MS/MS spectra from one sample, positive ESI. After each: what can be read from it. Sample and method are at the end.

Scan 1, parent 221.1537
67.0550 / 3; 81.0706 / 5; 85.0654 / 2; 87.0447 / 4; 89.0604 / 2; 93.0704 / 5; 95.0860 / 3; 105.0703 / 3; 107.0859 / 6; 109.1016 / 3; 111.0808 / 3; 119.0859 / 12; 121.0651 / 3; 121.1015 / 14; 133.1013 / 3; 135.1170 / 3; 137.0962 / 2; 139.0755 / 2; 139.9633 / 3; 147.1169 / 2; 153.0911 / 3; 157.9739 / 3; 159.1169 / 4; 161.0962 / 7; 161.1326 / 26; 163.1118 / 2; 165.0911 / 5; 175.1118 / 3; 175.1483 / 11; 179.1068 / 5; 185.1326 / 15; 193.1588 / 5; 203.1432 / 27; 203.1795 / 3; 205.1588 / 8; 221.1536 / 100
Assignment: C14H21O2+; most likely C14H20O2 as [M+H]+. No structure assigned. RT = 40.2 min.
Peaks:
- 221.1536 = precursor
- 203.1432 = C14H19O+
- 193.1588 = C13H21O+
- 185.1326 = C14H17+
- 179.1068 = C11H15O2+
- 175.1483 = C13H19+
- 175.1118 = C12H15O+
- 165.0911 = C10H13O2+
- 163.1118 = C11H15O+
- 161.1326 = C12H17+
- 161.0962 = C11H13O+
- 159.1169 = C12H15+
- 153.0911 = C9H13O2+
- 147.1169 = C11H15+
- 139.0755 = C8H11O2+
- 137.0962 = C9H13O+
- 135.1170 = C10H15+
- 133.1013 = C10H13+
- 121.1015 = C9H13+
- 121.0651 = C8H9O+
- 119.0859 = C9H11+
- 111.0808 = C7H11O+
- 109.1016 = C8H13+
- 107.0859 = C8H11+
- 105.0703 = C8H9+
- 95.0860 = C7H11+
- 93.0704 = C7H9+
- 87.0447 = C4H7O2+
- 85.0654 = C5H9O+
- 81.0706 = C6H9+
- 67.0550 = C5H7+

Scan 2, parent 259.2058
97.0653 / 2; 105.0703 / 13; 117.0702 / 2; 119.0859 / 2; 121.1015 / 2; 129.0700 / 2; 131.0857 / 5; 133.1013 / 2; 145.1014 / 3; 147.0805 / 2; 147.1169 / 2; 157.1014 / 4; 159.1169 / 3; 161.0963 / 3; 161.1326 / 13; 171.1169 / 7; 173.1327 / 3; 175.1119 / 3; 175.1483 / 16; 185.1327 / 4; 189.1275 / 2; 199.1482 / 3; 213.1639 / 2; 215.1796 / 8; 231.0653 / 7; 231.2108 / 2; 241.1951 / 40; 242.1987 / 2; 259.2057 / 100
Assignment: Ion formula C18H27O+; adduct and structure open. Class: Fatty Acyls. RT = 40.2 min.
Peaks:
- 259.2057 = precursor
- 241.1951 = C18H25+
- 231.2108 = C17H27+
- 215.1796 = C16H23+
- 213.1639 = C16H21+
- 199.1482 = C15H19+
- 189.1275 = C13H17O+
- 185.1327 = C14H17+
- 175.1483 = C13H19+
- 175.1119 = C12H15O+
- 173.1327 = C13H17+
- 171.1169 = C13H15+
- 161.1326 = C12H17+
- 161.0963 = C11H13O+
- 159.1169 = C12H15+
- 157.1014 = C12H13+
- 147.1169 = C11H15+
- 147.0805 = C10H11O+
- 145.1014 = C11H13+
- 133.1013 = C10H13+
- 131.0857 = C10H11+
- 129.0700 = C10H9+
- 121.1015 = C9H13+
- 119.0859 = C9H11+
- 117.0702 = C9H9+
- 105.0703 = C8H9+
- 97.0653 = C6H9O+

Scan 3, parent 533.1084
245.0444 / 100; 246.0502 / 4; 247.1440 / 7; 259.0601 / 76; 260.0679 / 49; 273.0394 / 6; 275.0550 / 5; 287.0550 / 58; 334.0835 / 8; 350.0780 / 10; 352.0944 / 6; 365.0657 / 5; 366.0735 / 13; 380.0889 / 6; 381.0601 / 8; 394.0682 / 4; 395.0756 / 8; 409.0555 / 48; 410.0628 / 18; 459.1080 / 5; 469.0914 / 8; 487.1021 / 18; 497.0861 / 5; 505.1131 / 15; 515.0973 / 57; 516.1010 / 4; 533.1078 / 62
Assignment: C28H21O11+; most likely C28H20O11 as [M+H]+. No structure assigned. RT = 40.2 min.
Ranked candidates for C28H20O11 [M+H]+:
- CC1CC(=O)c2c(cc3c(-c4c(O)cc(O)c5c(O)c6c(=O)cc(CO)oc6cc45)c(O)cc(O)c3c2O)O1 0.17
- not listed 0.83
Peaks:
- 533.1078 = precursor
- 515.0973 = C28H19O10+
- 505.1131 = C27H21O10+
- 497.0861 = C28H17O9+
- 487.1021 = C27H19O9+
- 469.0914 = C27H17O8+
- 459.1080 = C26H19O8+
- 410.0628 = C21H14O9+•
- 409.0555 = C21H13O9+
- 395.0756 = C21H15O8+
- 381.0601 = C20H13O8+
- 366.0735 = C20H14O7+•
- 365.0657 = C20H13O7+
- 350.0780 = C20H14O6+•
- 287.0550 = C15H11O6+
- 275.0550 = C14H11O6+
- 273.0394 = C14H9O6+
- 260.0679 = C14H12O5+•
- 259.0601 = C14H11O5+
- 245.0444 = C13H9O5+

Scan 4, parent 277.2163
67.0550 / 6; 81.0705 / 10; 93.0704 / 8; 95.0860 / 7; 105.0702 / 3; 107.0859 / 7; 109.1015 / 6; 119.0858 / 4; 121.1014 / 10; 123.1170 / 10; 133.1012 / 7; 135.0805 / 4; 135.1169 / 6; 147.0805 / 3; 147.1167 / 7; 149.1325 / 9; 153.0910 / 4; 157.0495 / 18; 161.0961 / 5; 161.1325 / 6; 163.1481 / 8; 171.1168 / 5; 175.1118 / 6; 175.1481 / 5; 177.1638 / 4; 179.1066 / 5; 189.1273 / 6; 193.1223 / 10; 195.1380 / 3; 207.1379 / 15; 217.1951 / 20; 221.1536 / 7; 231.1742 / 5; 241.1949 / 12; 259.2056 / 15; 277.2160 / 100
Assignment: Ion formula C18H29O2+; adduct and structure open. RT = 40.2 min.
Peaks:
- 277.2160 = precursor
- 259.2056 = C18H27O+
- 241.1949 = C18H25+
- 231.1742 = C16H23O+
- 221.1536 = C14H21O2+
- 217.1951 = C16H25+
- 207.1379 = C13H19O2+
- 195.1380 = C12H19O2+
- 193.1223 = C12H17O2+
- 189.1273 = C13H17O+
- 179.1066 = C11H15O2+
- 177.1638 = C13H21+
- 175.1481 = C13H19+
- 175.1118 = C12H15O+
- 163.1481 = C12H19+
- 161.1325 = C12H17+
- 161.0961 = C11H13O+
- 153.0910 = C9H13O2+
- 149.1325 = C11H17+
- 147.1167 = C11H15+
- 147.0805 = C10H11O+
- 135.1169 = C10H15+
- 135.0805 = C9H11O+
- 133.1012 = C10H13+
- 123.1170 = C9H15+
- 121.1014 = C9H13+
- 119.0858 = C9H11+
- 109.1015 = C8H13+
- 107.0859 = C8H11+
- 105.0702 = C8H9+
- 95.0860 = C7H11+
- 93.0704 = C7H9+
- 81.0705 = C6H9+
- 67.0550 = C5H7+

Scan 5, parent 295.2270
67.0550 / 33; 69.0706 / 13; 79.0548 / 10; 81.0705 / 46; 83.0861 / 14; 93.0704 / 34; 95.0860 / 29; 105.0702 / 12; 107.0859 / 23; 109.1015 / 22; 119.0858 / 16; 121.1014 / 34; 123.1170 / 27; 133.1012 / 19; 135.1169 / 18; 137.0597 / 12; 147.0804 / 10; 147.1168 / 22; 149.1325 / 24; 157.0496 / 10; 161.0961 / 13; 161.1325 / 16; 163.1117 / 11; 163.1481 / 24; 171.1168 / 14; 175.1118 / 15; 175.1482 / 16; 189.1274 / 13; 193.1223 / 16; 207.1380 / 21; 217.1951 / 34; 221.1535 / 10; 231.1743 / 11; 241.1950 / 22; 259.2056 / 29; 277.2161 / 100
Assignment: Ion formula C18H31O3+; adduct and structure open. RT = 40.3 min.
Peaks:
- 277.2161 = C18H29O2+
- 259.2056 = C18H27O+
- 241.1950 = C18H25+
- 231.1743 = C16H23O+
- 221.1535 = C14H21O2+
- 217.1951 = C16H25+
- 207.1380 = C13H19O2+
- 193.1223 = C12H17O2+
- 175.1482 = C13H19+
- 163.1481 = C12H19+
- 163.1117 = C11H15O+
- 161.1325 = C12H17+
- 161.0961 = C11H13O+
- 149.1325 = C11H17+
- 147.1168 = C11H15+
- 147.0804 = C10H11O+
- 137.0597 = C8H9O2+
- 135.1169 = C10H15+
- 133.1012 = C10H13+
- 123.1170 = C9H15+
- 121.1014 = C9H13+
- 119.0858 = C9H11+
- 109.1015 = C8H13+
- 107.0859 = C8H11+
- 105.0702 = C8H9+
- 95.0860 = C7H11+
- 93.0704 = C7H9+
- 83.0861 = C6H11+
- 81.0705 = C6H9+
- 79.0548 = C6H7+
- 69.0706 = C5H9+
- 67.0550 = C5H7+

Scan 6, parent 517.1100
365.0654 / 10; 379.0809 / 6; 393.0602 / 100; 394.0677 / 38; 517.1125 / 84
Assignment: C28H21O10+; most likely C28H20O10 as [M+H]+. No structure assigned. RT = 40.3 min.
Peaks:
- 517.1125 = precursor
- 394.0677 = C21H14O8+•
- 393.0602 = C21H13O8+
- 379.0809 = C21H15O7+
- 365.0654 = C20H13O7+

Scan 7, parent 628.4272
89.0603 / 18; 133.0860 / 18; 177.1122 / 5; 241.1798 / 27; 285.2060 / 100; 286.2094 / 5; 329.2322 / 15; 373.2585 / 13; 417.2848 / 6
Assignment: C30H62NO12+; most likely C30H58O12 as [M+NH4]+. No structure assigned. RT = 40.3 min.
Ranked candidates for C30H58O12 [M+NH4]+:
- O=C(O)CCCCCCCCCCCCC(=O)OCCOCCOCCOCCOCCOCCOCCOCCO (in silico) 0.16
- not listed 0.84
Peaks:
- 329.2322 = C18H33O5+
- 285.2060 = C16H29O4+
- 241.1798 = C14H25O3+
- 177.1122 = C8H17O4+
- 133.0860 = C6H13O3+
- 89.0603 = C4H9O2+

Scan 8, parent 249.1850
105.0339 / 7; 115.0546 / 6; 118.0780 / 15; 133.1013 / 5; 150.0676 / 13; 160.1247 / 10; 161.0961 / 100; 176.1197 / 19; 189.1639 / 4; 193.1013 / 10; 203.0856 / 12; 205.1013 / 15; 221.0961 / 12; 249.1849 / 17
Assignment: Ion formula C16H25O2+; adduct and structure open. RT = 40.4 min.
Peaks:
- 249.1849 = precursor
- 189.1639 = C14H21+
- 176.1197 = C12H16O+•
- 161.0961 = C11H13O+
- 160.1247 = C12H16+•
- 150.0676 = C9H10O2+•
- 133.1013 = C10H13+
- 118.0780 = C9H10+•
- 115.0546 = C9H7+
- 105.0339 = C7H5O+

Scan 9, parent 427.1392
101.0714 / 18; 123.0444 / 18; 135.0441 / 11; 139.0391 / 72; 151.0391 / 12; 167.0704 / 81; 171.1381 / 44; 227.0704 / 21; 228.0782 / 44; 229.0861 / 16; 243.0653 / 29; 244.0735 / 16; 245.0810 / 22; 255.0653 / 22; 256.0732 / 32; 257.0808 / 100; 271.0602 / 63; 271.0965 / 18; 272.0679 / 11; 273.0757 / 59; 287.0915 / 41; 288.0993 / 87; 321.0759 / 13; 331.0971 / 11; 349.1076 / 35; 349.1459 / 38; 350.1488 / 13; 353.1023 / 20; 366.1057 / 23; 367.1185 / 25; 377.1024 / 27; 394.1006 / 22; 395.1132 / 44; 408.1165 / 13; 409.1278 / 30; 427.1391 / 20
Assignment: Ion formula C23H23O8+; adduct and structure open. RT = 40.4 min.
Peaks:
- 427.1391 = precursor
- 409.1278 = C23H21O7+
- 395.1132 = C22H19O7+
- 377.1024 = C22H17O6+
- 367.1185 = C21H19O6+
- 353.1023 = C20H17O6+
- 349.1459 = C22H21O4+
- 349.1076 = C21H17O5+
- 331.0971 = C21H15O4+
- 321.0759 = C19H13O5+
- 288.0993 = C16H16O5+•
- 287.0915 = C16H15O5+
- 273.0757 = C15H13O5+
- 272.0679 = C15H12O5+•
- 271.0965 = C16H15O4+
- 271.0602 = C15H11O5+
- 257.0808 = C15H13O4+
- 256.0732 = C15H12O4+•
- 255.0653 = C15H11O4+
- 245.0810 = C14H13O4+
- 244.0735 = C14H12O4+•
- 243.0653 = C14H11O4+
- 229.0861 = C14H13O3+
- 228.0782 = C14H12O3+•
- 227.0704 = C14H11O3+
- 167.0704 = C9H11O3+
- 151.0391 = C8H7O3+
- 139.0391 = C7H7O3+
- 135.0441 = C8H7O2+
- 123.0444 = C7H7O2+

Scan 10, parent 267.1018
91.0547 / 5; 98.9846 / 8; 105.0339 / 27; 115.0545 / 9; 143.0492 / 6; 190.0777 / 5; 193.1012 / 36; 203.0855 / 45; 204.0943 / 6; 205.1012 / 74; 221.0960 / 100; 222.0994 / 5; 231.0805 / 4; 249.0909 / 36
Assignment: Ion formula C17H15O3+; adduct and structure open. Class: Dihydrofurans. RT = 40.4 min.
Peaks:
- 249.0909 = C17H13O2+
- 231.0805 = C17H11O+
- 221.0960 = C16H13O+
- 205.1012 = C16H13+
- 203.0855 = C16H11+
- 193.1012 = C15H13+
- 143.0492 = C10H7O+
- 115.0545 = C9H7+
- 105.0339 = C7H5O+
- 91.0547 = C7H7+

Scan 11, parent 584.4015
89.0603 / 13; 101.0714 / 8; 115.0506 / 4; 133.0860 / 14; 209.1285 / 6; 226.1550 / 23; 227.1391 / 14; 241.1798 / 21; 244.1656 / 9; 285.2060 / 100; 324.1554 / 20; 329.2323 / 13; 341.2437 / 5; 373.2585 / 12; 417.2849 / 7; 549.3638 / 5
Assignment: C29H54N5O7+; most likely C29H53N5O7 as [M+H]+. No structure assigned. Class: Carboxylic acids and derivatives. RT = 40.4 min.
Ranked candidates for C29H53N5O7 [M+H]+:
- CCCCCCCCCCCC(O)CC(=O)NC(CC(N)=O)C(=O)NC(CCC(N)=O)C(=O)NC(C=O)CC(C)C 0.32
- not listed 0.68
Peaks:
- 549.3638 = C29H49N4O6+
- 417.2849 = C22H41O7+
- 373.2585 = C20H37O6+
- 341.2437 = C18H33N2O4+
- 329.2323 = C18H33O5+
- 324.1554 = C15H22N3O5+
- 285.2060 = C16H29O4+
- 244.1656 = C11H22N3O3+
- 241.1798 = C14H25O3+
- 227.1391 = C11H19N2O3+
- 226.1550 = C11H20N3O2+
- 209.1285 = C11H17N2O2+
- 115.0506 = C4H7N2O2+
- 101.0714 = C4H9N2O+

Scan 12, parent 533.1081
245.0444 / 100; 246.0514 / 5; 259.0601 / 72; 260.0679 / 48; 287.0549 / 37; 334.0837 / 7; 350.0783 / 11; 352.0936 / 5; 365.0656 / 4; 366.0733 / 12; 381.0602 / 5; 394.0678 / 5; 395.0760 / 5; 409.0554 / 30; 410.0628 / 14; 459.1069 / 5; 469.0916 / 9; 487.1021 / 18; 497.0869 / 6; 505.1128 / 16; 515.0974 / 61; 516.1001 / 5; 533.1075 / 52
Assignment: C28H21O11+; most likely C28H20O11 as [M+H]+. No structure assigned. RT = 40.5 min.
Ranked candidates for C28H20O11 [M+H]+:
- CC1CC(=O)c2c(cc3c(-c4c(O)cc(O)c5c(O)c6c(=O)cc(CO)oc6cc45)c(O)cc(O)c3c2O)O1 0.16
- not listed 0.84
Peaks:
- 533.1075 = precursor
- 515.0974 = C28H19O10+
- 505.1128 = C27H21O10+
- 497.0869 = C28H17O9+
- 487.1021 = C27H19O9+
- 469.0916 = C27H17O8+
- 459.1069 = C26H19O8+
- 410.0628 = C21H14O9+•
- 409.0554 = C21H13O9+
- 395.0760 = C21H15O8+
- 381.0602 = C20H13O8+
- 366.0733 = C20H14O7+•
- 365.0656 = C20H13O7+
- 350.0783 = C20H14O6+•
- 287.0549 = C15H11O6+
- 260.0679 = C14H12O5+•
- 259.0601 = C14H11O5+
- 245.0444 = C13H9O5+

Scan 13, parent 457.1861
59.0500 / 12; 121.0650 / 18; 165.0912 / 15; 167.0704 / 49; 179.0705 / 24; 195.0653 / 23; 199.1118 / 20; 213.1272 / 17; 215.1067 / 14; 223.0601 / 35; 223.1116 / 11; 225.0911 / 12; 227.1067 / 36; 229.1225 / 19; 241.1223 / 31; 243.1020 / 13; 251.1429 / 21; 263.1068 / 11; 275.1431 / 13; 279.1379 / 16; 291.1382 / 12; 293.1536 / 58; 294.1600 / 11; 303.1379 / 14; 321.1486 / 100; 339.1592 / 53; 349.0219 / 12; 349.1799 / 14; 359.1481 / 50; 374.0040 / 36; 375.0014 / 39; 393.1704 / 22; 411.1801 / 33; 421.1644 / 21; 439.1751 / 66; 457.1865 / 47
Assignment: Ion formula C25H29O8+; adduct and structure open. RT = 40.5 min.
Peaks:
- 457.1865 = precursor
- 439.1751 = C25H27O7+
- 421.1644 = C25H25O6+
- 411.1801 = C24H27O6+
- 393.1704 = C24H25O5+
- 349.1799 = C23H25O3+
- 339.1592 = C21H23O4+
- 321.1486 = C21H21O3+
- 303.1379 = C21H19O2+
- 293.1536 = C20H21O2+
- 291.1382 = C20H19O2+
- 279.1379 = C19H19O2+
- 275.1431 = C20H19O+
- 263.1068 = C18H15O2+
- 251.1429 = C18H19O+
- 243.1020 = C15H15O3+
- 241.1223 = C16H17O2+
- 229.1225 = C15H17O2+
- 227.1067 = C15H15O2+
- 225.0911 = C15H13O2+
- 223.1116 = C16H15O+
- 223.0601 = C11H11O5+
- 215.1067 = C14H15O2+
- 213.1272 = C15H17O+
- 199.1118 = C14H15O+
- 195.0653 = C10H11O4+
- 179.0705 = C10H11O3+
- 167.0704 = C9H11O3+
- 165.0912 = C10H13O2+
- 121.0650 = C8H9O+
- 59.0500 = C3H7O+

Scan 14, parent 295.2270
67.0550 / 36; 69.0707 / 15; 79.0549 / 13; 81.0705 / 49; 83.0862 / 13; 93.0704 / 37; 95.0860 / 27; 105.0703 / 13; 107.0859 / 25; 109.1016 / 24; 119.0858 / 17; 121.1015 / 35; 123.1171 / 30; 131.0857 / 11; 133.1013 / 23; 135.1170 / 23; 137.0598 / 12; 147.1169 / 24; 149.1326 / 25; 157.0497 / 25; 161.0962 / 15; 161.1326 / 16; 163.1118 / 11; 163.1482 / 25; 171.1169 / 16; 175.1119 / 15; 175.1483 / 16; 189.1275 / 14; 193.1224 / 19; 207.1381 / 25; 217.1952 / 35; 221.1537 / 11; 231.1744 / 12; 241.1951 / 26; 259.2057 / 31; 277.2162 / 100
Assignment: Ion formula C18H31O3+; adduct and structure open. RT = 40.6 min.
Peaks:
- 277.2162 = C18H29O2+
- 259.2057 = C18H27O+
- 241.1951 = C18H25+
- 231.1744 = C16H23O+
- 221.1537 = C14H21O2+
- 217.1952 = C16H25+
- 207.1381 = C13H19O2+
- 193.1224 = C12H17O2+
- 175.1483 = C13H19+
- 163.1482 = C12H19+
- 163.1118 = C11H15O+
- 161.1326 = C12H17+
- 161.0962 = C11H13O+
- 149.1326 = C11H17+
- 147.1169 = C11H15+
- 137.0598 = C8H9O2+
- 135.1170 = C10H15+
- 133.1013 = C10H13+
- 131.0857 = C10H11+
- 123.1171 = C9H15+
- 121.1015 = C9H13+
- 119.0858 = C9H11+
- 109.1016 = C8H13+
- 107.0859 = C8H11+
- 105.0703 = C8H9+
- 95.0860 = C7H11+
- 93.0704 = C7H9+
- 83.0862 = C6H11+
- 81.0705 = C6H9+
- 79.0549 = C6H7+
- 69.0707 = C5H9+
- 67.0550 = C5H7+

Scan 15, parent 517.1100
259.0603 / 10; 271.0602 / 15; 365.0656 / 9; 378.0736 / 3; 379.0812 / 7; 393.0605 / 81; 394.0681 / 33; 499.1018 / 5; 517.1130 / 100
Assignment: C28H21O10+; most likely C28H20O10 as [M+H]+. No structure assigned. RT = 40.6 min.
Peaks:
- 517.1130 = precursor
- 499.1018 = C28H19O9+
- 394.0681 = C21H14O8+•
- 393.0605 = C21H13O8+
- 379.0812 = C21H15O7+
- 365.0656 = C20H13O7+
- 271.0602 = C15H11O5+
- 259.0603 = C14H11O5+

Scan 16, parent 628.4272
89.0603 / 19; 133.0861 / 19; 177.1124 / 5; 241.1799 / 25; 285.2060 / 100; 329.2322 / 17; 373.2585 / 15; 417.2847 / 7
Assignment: C30H62NO12+; most likely C30H58O12 as [M+NH4]+. No structure assigned. RT = 40.6 min.
Ranked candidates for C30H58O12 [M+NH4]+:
- O=C(O)CCCCCCCCCCCCC(=O)OCCOCCOCCOCCOCCOCCOCCOCCO (in silico) 0.16
- not listed 0.84
Peaks:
- 329.2322 = C18H33O5+
- 285.2060 = C16H29O4+
- 241.1799 = C14H25O3+
- 177.1124 = C8H17O4+
- 133.0861 = C6H13O3+
- 89.0603 = C4H9O2+

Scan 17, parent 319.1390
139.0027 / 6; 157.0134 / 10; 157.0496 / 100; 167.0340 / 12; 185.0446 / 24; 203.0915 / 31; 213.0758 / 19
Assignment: [M+H]+ of Acetyltriethyl citrate (C14H22O8); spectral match. CCOC(=O)CC(CC(=O)OCC)(OC(C)=O)C(=O)OCC. RT = 40.6 min.
Peaks:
- 213.0758 = C10H13O5+
- 203.0915 = C9H15O5+
- 185.0446 = C8H9O5+
- 167.0340 = C8H7O4+
- 157.0496 = C7H9O4+
- 157.0134 = C6H5O5+

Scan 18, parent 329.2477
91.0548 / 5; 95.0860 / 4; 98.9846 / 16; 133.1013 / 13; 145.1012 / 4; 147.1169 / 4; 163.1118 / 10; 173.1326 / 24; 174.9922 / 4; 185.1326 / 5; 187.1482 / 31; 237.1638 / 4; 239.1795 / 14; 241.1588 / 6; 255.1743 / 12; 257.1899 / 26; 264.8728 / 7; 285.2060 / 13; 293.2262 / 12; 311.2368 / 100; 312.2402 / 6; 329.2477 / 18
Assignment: Ion formula C22H33O2+; adduct and structure open. RT = 40.6 min.
Peaks:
- 329.2477 = precursor
- 311.2368 = C22H31O+
- 293.2262 = C22H29+
- 257.1899 = C18H25O+
- 255.1743 = C18H23O+
- 241.1588 = C17H21O+
- 239.1795 = C18H23+
- 187.1482 = C14H19+
- 185.1326 = C14H17+
- 173.1326 = C13H17+
- 163.1118 = C11H15O+
- 147.1169 = C11H15+
- 145.1012 = C11H13+
- 133.1013 = C10H13+
- 95.0860 = C7H11+
- 91.0548 = C7H7+

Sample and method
Organism: Aspergillus nidulans
Mass spectrometer: Q Exactive
Preparation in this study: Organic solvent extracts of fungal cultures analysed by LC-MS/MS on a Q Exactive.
Sample metadata: extract: organic solvent extract; strain: FGSC A4; genotype: rpdA knockdown
Dataset: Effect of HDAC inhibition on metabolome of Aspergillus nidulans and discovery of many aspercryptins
Keywords: HDAC inhibition, natural products, Secondary Metabolites, aspercryptin, fellutamide
